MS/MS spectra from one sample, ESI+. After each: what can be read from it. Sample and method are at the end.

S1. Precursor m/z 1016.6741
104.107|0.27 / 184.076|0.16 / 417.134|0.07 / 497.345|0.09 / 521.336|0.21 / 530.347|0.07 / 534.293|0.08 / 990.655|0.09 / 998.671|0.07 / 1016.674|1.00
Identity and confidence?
Unassigned. Eluted at 362 s.

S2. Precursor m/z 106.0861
41.039|0.04 [C3H5+] / 42.034|0.51 [C2H4N+] / 43.054|0.12 [C3H7+] / 44.050|0.39 [C2H6N+] / 45.035|1.00 / 58.066|0.06 [C3H8N+] / 60.045|0.06 / 70.065|0.75 [C4H8N+] / 77.040|0.07 / 88.075|0.24 [C4H10NO+]
Best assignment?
[M+H]+ of Diethanolamine (C4H11NO2); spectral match. OCCNCCO. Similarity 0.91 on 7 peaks. Eluted at 464 s.

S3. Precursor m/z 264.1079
57.033|0.36 [C3H5O+] / 74.059|0.69 [C3H8NO+] / 84.043|0.36 / 97.029|0.83 [C5H5O2+] / 98.059|1.00 [C5H8NO+] / 120.066|0.54 [C4H10NO3+] / 144.065|0.42 [C6H10NO3+] / 156.065|0.46 [C7H10NO3+] / 200.092|0.71 [C9H14NO4+] / 246.096|0.55 [C10H16NO6+]
Which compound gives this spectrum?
Ion formula C10H18NO7+; adduct and structure open. Eluted at 741 s.

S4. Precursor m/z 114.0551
41.039|0.04 / 42.034|0.03 / 56.050|1.00 [C3H6N+] / 58.029|0.13 [C2H4NO+] / 59.013|0.13 [C2H3O2+] / 86.060|0.19 [C4H8NO+]
What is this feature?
Ion formula C5H8NO2+; adduct and structure open. Eluted at 842 s.

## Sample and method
Species: Homo sapiens
Instrument: 6545 Q-TOF LC/MS
Study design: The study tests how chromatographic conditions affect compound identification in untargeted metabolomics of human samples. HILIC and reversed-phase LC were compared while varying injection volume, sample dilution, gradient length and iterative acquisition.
Dose: 2 uL injection
Project: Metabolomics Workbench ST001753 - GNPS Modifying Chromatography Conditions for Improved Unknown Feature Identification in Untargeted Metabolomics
